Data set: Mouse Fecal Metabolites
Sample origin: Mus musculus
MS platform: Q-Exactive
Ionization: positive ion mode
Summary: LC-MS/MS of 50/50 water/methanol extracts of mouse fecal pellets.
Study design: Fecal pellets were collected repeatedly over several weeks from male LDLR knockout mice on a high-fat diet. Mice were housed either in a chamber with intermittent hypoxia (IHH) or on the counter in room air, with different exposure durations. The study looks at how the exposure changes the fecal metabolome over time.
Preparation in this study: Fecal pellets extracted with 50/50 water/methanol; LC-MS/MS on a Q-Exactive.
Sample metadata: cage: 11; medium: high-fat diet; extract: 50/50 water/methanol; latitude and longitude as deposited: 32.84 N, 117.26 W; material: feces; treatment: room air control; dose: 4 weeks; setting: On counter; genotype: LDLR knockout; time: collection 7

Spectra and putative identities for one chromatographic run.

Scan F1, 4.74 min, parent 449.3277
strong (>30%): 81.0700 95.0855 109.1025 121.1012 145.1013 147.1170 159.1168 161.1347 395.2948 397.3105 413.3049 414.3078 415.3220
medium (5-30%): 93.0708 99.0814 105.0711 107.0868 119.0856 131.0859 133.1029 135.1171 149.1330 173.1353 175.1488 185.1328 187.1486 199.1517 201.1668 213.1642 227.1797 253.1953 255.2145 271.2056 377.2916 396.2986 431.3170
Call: The ion is C27H45O5+. Class: Steroids and steroid derivatives.
Peaks:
  81.0700 = C6H9+
  93.0708 = C7H9+
  95.0855 = C7H11+
  99.0814 = C6H11O+
  105.0711 = C8H9+
  119.0856 = C9H11+
  121.1012 = C9H13+
  131.0859 = C10H11+
  135.1171 = C10H15+
  145.1013 = C11H13+
  147.1170 = C11H15+
  149.1330 = C11H17+
  159.1168 = C12H15+
  175.1488 = C13H19+
  185.1328 = C14H17+
  187.1486 = C14H19+
  213.1642 = C16H21+
  227.1797 = C17H23+
  271.2056 = C19H27O+
  395.2948 = C27H39O2+
  413.3049 = C27H41O3+
  431.3170 = C27H43O4+

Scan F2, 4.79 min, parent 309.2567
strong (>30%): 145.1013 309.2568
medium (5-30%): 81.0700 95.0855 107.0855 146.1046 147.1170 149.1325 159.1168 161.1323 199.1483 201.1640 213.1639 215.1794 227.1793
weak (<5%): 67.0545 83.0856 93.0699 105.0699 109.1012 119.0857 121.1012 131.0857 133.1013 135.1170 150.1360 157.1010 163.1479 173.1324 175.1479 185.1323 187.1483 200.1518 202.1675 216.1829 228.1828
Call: The ion is C23H33+. May be an in-source fragment.
Peaks:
  81.0700 = C6H9+
  83.0856 = C6H11+
  93.0699 = C7H9+
  95.0855 = C7H11+
  105.0699 = C8H9+
  107.0855 = C8H11+
  109.1012 = C8H13+
  119.0857 = C9H11+
  121.1012 = C9H13+
  133.1013 = C10H13+
  135.1170 = C10H15+
  145.1013 = C11H13+
  147.1170 = C11H15+
  149.1325 = C11H17+
  159.1168 = C12H15+
  161.1323 = C12H17+
  163.1479 = C12H19+
  199.1483 = C15H19+
  201.1640 = C15H21+
  213.1639 = C16H21+
  215.1794 = C16H23+
  227.1793 = C17H23+
  309.2568 = C23H33+ precursor

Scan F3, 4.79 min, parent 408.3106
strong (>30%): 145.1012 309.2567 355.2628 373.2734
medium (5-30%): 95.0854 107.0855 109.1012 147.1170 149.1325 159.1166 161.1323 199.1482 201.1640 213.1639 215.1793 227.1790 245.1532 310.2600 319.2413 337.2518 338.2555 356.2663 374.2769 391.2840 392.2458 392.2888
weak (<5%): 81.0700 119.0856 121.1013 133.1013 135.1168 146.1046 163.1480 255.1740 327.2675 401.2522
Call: Level 3: C24H38O4 | [M+NH4]+ | 12-Ketolithocholic acid or isomer | CC(CCC(=O)O)C1CCC2C3CCC4CC(O)CCC4(C)C3CC(=O)C12C. (Lipids and lipid-like molecules / Steroids and steroid derivatives).
Peaks:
  81.0700 = C6H9+
  95.0854 = C7H11+
  107.0855 = C8H11+
  109.1012 = C8H13+
  119.0856 = C9H11+
  121.1013 = C9H13+
  133.1013 = C10H13+
  135.1168 = C10H15+
  145.1012 = C11H13+
  147.1170 = C11H15+
  149.1325 = C11H17+
  159.1166 = C12H15+
  161.1323 = C12H17+
  163.1480 = C12H19+
  199.1482 = C15H19+
  201.1640 = C15H21+
  213.1639 = C16H21+
  215.1793 = C16H23+
  309.2567 = C23H33+
  337.2518 = C24H33O+
  355.2628 = C24H35O2+
  373.2734 = C24H37O3+
  391.2840 = C24H39O4+

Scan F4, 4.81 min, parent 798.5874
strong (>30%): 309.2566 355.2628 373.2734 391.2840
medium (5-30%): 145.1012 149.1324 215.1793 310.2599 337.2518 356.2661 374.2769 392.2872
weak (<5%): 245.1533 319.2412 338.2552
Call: The ion is C48H80NO8+. Another ion of the same compound would help confirm this.
Peaks:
  145.1012 = C11H13+
  149.1324 = C11H17+
  215.1793 = C16H23+
  309.2566 = C23H33+
  319.2412 = C24H31+
  337.2518 = C24H33O+
  355.2628 = C24H35O2+
  373.2734 = C24H37O3+
  391.2840 = C24H39O4+

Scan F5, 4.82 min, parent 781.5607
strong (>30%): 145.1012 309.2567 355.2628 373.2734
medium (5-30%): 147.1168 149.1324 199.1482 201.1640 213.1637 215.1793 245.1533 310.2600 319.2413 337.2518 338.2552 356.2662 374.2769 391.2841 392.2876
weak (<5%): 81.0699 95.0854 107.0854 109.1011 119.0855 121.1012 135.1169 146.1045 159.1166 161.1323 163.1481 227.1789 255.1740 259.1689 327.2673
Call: The ion is C48H77O8+. Class: Steroids and steroid derivatives.
Peaks:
  95.0854 = C7H11+
  107.0854 = C8H11+
  109.1011 = C8H13+
  145.1012 = C11H13+
  147.1168 = C11H15+
  149.1324 = C11H17+
  161.1323 = C12H17+
  163.1481 = C12H19+
  199.1482 = C15H19+
  201.1640 = C15H21+
  213.1637 = C16H21+
  215.1793 = C16H23+
  227.1789 = C17H23+
  245.1533 = C16H21O2+
  309.2567 = C23H33+
  319.2413 = C24H31+
  327.2673 = C23H35O+
  337.2518 = C24H33O+
  355.2628 = C24H35O2+
  373.2734 = C24H37O3+
  391.2841 = C24H39O4+

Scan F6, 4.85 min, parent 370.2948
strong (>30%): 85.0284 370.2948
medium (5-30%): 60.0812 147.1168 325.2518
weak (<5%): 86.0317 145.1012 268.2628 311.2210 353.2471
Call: acylcarnitine; CAR 14:1; C21H39NO4; [M+H]+.
Peaks:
  60.0812 = C3H10N+
  85.0284 = C4H5O2+
  145.1012 = C11H13+
  147.1168 = C11H15+
  268.2628 = C17H34NO+
  370.2948 = C21H40NO4+ precursor

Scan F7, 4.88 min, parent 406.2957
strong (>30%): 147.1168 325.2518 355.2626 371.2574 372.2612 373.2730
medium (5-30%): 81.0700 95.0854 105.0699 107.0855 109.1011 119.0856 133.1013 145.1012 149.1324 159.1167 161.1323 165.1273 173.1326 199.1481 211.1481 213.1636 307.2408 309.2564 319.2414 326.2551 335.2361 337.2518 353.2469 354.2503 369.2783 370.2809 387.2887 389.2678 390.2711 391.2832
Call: The ion is C24H40NO4+. Class: Steroids and steroid derivatives.
Peaks:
  81.0700 = C6H9+
  95.0854 = C7H11+
  105.0699 = C8H9+
  107.0855 = C8H11+
  109.1011 = C8H13+
  119.0856 = C9H11+
  133.1013 = C10H13+
  145.1012 = C11H13+
  147.1168 = C11H15+
  149.1324 = C11H17+
  159.1167 = C12H15+
  161.1323 = C12H17+
  165.1273 = C11H17O+
  173.1326 = C13H17+
  199.1481 = C15H19+
  211.1481 = C16H19+
  213.1636 = C16H21+
  307.2408 = C23H31+
  309.2564 = C23H33+
  325.2518 = C23H33O+
  335.2361 = C24H31O+
  353.2469 = C24H33O2+
  371.2574 = C24H35O3+
  389.2678 = C24H37O4+

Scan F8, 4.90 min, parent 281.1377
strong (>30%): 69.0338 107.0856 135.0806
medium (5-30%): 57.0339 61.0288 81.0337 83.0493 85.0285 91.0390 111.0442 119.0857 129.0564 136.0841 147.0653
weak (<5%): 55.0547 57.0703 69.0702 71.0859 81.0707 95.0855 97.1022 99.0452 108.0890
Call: The ion is C15H21O5+.
Peaks:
  57.0339 = C3H5O+
  57.0703 = C4H9+
  61.0288 = C2H5O2+
  69.0338 = C4H5O+
  69.0702 = C5H9+
  81.0337 = C5H5O+
  83.0493 = C5H7O+
  85.0285 = C4H5O2+
  91.0390 = C3H7O3+
  95.0855 = C7H11+
  107.0856 = C8H11+
  111.0442 = C6H7O2+
  119.0857 = C9H11+
  135.0806 = C9H11O+
  147.0653 = C6H11O4+
Structure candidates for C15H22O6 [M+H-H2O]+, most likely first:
  Cc1ccc(C2OC(CO)C(O)C(C(O)CO)O2)cc1C (0.27)
  Cc1ccc(C2OCC(O)C(C(O)C(O)CO)O2)cc1C (0.09)
  Cc1ccc(C2OCC(O)C(C(O)C(O)CO)O2)c(C)c1 (0.07)
  other (0.57)

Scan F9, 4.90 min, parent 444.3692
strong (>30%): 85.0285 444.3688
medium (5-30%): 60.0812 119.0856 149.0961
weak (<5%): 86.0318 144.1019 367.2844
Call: Lipid: CAR 18:0;O (C25H49NO5, [M+H]+).
Peaks:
  60.0812 = C3H10N+
  85.0285 = C4H5O2+
  119.0856 = C9H11+
  149.0961 = C10H13O+
  444.3688 = C25H50NO5+ precursor

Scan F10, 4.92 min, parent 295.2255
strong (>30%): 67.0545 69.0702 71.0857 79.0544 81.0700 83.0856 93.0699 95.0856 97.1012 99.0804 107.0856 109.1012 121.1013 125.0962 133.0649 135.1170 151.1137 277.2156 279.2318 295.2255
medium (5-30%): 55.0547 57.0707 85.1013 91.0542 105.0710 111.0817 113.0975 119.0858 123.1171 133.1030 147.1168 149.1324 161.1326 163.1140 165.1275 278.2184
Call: C18H31O3+; most likely C18H30O3 as [M+H]+. No structure assigned.
Peaks:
  55.0547 = C4H7+
  57.0707 = C4H9+
  67.0545 = C5H7+
  69.0702 = C5H9+
  71.0857 = C5H11+
  79.0544 = C6H7+
  81.0700 = C6H9+
  83.0856 = C6H11+
  85.1013 = C6H13+
  91.0542 = C7H7+
  93.0699 = C7H9+
  95.0856 = C7H11+
  97.1012 = C7H13+
  99.0804 = C6H11O+
  105.0710 = C8H9+
  107.0856 = C8H11+
  109.1012 = C8H13+
  111.0817 = C7H11O+
  119.0858 = C9H11+
  121.1013 = C9H13+
  123.1171 = C9H15+
  125.0962 = C8H13O+
  133.0649 = C9H9O+
  135.1170 = C10H15+
  147.1168 = C11H15+
  149.1324 = C11H17+
  161.1326 = C12H17+
  165.1275 = C11H17O+
  277.2156 = C18H29O2+
  295.2255 = C18H31O3+ precursor

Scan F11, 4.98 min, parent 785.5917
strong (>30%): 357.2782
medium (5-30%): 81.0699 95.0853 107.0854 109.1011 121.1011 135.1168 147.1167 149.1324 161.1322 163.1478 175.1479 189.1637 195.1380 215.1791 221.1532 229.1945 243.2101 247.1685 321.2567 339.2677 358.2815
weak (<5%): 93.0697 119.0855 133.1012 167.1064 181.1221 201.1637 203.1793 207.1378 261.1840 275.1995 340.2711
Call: The ion is C48H81O8+. Class: Steroids and steroid derivatives.
Peaks:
  81.0699 = C6H9+
  95.0853 = C7H11+
  107.0854 = C8H11+
  109.1011 = C8H13+
  121.1011 = C9H13+
  133.1012 = C10H13+
  135.1168 = C10H15+
  147.1167 = C11H15+
  149.1324 = C11H17+
  161.1322 = C12H17+
  163.1478 = C12H19+
  175.1479 = C13H19+
  181.1221 = C11H17O2+
  189.1637 = C14H21+
  195.1380 = C12H19O2+
  201.1637 = C15H21+
  203.1793 = C15H23+
  215.1791 = C16H23+
  221.1532 = C14H21O2+
  229.1945 = C17H25+
  243.2101 = C18H27+
  247.1685 = C16H23O2+
  261.1840 = C17H25O2+
  275.1995 = C18H27O2+
  321.2567 = C24H33+
  339.2677 = C24H35O+
  357.2782 = C24H37O2+
Structure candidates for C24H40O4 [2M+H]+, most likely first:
  ChenoDeoxyCholic acid, CC(CCC(=O)O)C1CCC2C3C(O)CC4CC(O)CCC4(C)C3CCC12C (0.26)
  Hyodeoxycholic acid, CC(CCC(=O)O)C1CCC2C3CC(O)C4CC(O)CCC4(C)C3CCC12C (0.14)
  Deoxycholic acid, CC(CCC(=O)O)C1CCC2C3CCC4CC(O)CCC4(C)C3CC(O)C12C (0.13)
  CC(CCC(=O)O)C1CCC2C3CCC4CC(O)CCC4(C)C3C(O)CC12C (0.08)
  1beta,3alpha-Dihydroxy-5beta-cholan-24-oic Acid, CC(CCC(=O)O)C1CCC2C3CCC4CC(O)CC(O)C4(C)C3CCC12C (0.07)
  other (0.32)

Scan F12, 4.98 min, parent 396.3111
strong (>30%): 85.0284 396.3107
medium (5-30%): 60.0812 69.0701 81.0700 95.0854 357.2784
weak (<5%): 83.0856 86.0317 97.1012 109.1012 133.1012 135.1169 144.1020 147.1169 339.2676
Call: The ion is C23H42NO4+. Class: Fatty Acyls.
Peaks:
  60.0812 = C3H10N+
  69.0701 = C5H9+
  81.0700 = C6H9+
  83.0856 = C6H11+
  85.0284 = C4H5O2+
  95.0854 = C7H11+
  144.1020 = C7H14NO2+
  396.3107 = C23H42NO4+ precursor

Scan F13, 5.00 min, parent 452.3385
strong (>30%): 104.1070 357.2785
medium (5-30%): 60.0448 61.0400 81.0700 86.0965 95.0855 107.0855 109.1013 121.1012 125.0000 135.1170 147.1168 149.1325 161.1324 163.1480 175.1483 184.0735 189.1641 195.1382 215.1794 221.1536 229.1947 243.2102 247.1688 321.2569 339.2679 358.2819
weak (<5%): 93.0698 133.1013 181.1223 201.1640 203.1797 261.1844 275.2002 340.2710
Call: The ion is C26H46NO5+.
Peaks:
  81.0700 = C6H9+
  95.0855 = C7H11+
  107.0855 = C8H11+
  109.1013 = C8H13+
  121.1012 = C9H13+
  133.1013 = C10H13+
  135.1170 = C10H15+
  147.1168 = C11H15+
  149.1325 = C11H17+
  161.1324 = C12H17+
  163.1480 = C12H19+
  175.1483 = C13H19+
  181.1223 = C11H17O2+
  189.1641 = C14H21+
  195.1382 = C12H19O2+
  201.1640 = C15H21+
  203.1797 = C15H23+
  215.1794 = C16H23+
  221.1536 = C14H21O2+
  229.1947 = C17H25+
  243.2102 = C18H27+
  247.1688 = C16H23O2+
  261.1844 = C17H25O2+
  275.2002 = C18H27O2+
  321.2569 = C24H33+
  339.2679 = C24H35O+
  357.2785 = C24H37O2+

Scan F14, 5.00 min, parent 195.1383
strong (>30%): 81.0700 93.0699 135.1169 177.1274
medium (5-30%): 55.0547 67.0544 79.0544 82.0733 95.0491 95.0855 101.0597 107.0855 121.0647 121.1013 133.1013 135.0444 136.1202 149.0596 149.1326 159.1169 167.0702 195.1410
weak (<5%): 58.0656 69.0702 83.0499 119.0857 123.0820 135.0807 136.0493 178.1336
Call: The ion is C12H19O2+.
Peaks:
  55.0547 = C4H7+
  67.0544 = C5H7+
  69.0702 = C5H9+
  79.0544 = C6H7+
  81.0700 = C6H9+
  93.0699 = C7H9+
  95.0491 = C6H7O+
  95.0855 = C7H11+
  101.0597 = C5H9O2+
  107.0855 = C8H11+
  119.0857 = C9H11+
  121.0647 = C8H9O+
  121.1013 = C9H13+
  133.1013 = C10H13+
  135.0807 = C9H11O+
  135.1169 = C10H15+
  149.1326 = C11H17+
  159.1169 = C12H15+
  177.1274 = C12H17O+

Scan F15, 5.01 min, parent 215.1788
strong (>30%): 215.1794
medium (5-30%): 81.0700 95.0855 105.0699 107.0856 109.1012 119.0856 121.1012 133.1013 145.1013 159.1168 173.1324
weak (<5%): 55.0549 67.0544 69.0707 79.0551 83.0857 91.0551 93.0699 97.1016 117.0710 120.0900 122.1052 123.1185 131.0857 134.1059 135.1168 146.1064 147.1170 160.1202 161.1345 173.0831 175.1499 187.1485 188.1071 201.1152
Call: The ion is C16H23+.
Peaks:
  55.0549 = C4H7+
  67.0544 = C5H7+
  69.0707 = C5H9+
  79.0551 = C6H7+
  81.0700 = C6H9+
  83.0857 = C6H11+
  91.0551 = C7H7+
  93.0699 = C7H9+
  95.0855 = C7H11+
  97.1016 = C7H13+
  105.0699 = C8H9+
  107.0856 = C8H11+
  109.1012 = C8H13+
  117.0710 = C9H9+
  119.0856 = C9H11+
  121.1012 = C9H13+
  131.0857 = C10H11+
  133.1013 = C10H13+
  135.1168 = C10H15+
  145.1013 = C11H13+
  147.1170 = C11H15+
  159.1168 = C12H15+
  173.1324 = C13H17+
  187.1485 = C14H19+
  215.1794 = C16H23+ precursor

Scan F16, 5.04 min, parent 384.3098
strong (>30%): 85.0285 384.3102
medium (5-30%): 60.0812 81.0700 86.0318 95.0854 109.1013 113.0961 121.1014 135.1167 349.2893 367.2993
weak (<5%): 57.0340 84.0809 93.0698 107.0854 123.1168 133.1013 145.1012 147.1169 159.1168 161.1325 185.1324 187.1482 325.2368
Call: Fragments are those of a acylcarnitine. Mass fits CAR 15:1, C22H41NO4, as [M+H]+.
Peaks:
  60.0812 = C3H10N+
  81.0700 = C6H9+
  84.0809 = C5H10N+
  85.0285 = C4H5O2+
  95.0854 = C7H11+
  107.0854 = C8H11+
  109.1013 = C8H13+
  113.0961 = C7H13O+
  121.1014 = C9H13+
  133.1013 = C10H13+
  135.1167 = C10H15+
  145.1012 = C11H13+
  147.1169 = C11H15+
  159.1168 = C12H15+
  187.1482 = C14H19+
  325.2368 = C19H33O4+
  384.3102 = C22H42NO4+ precursor

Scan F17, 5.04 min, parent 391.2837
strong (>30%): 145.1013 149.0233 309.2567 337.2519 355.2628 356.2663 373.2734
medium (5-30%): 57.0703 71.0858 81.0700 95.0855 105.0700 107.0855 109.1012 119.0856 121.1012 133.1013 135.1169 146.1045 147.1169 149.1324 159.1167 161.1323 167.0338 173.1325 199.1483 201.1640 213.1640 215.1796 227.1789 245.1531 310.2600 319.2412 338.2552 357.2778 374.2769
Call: C24H38O4, seen as [M+H]+. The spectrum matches 12-Ketolithocholic acid, CC(CCC(=O)O)C1CCC2C3CCC4CC(O)CCC4(C)C3CC(=O)C12C (MSI level 2). (Steroids and steroid derivatives).
Peaks:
  81.0700 = C6H9+
  95.0855 = C7H11+
  105.0700 = C8H9+
  107.0855 = C8H11+
  109.1012 = C8H13+
  119.0856 = C9H11+
  121.1012 = C9H13+
  133.1013 = C10H13+
  135.1169 = C10H15+
  145.1013 = C11H13+
  147.1169 = C11H15+
  149.1324 = C11H17+
  159.1167 = C12H15+
  161.1323 = C12H17+
  173.1325 = C13H17+
  199.1483 = C15H19+
  201.1640 = C15H21+
  213.1640 = C16H21+
  215.1796 = C16H23+
  227.1789 = C17H23+
  245.1531 = C16H21O2+
  309.2567 = C23H33+
  319.2412 = C24H31+
  337.2519 = C24H33O+
  355.2628 = C24H35O2+
  373.2734 = C24H37O3+

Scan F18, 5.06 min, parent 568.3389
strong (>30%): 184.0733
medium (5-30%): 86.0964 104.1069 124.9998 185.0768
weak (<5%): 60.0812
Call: Level 3: LPC 22:6 | C30H50NO7P | [M+H]+. The chain is known only by its carbons and double bonds.
Peaks:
  86.0964 = C5H12N+
  104.1069 = C5H14NO+
  124.9998 = C2H6O4P+
  184.0733 = C5H15NO4P+
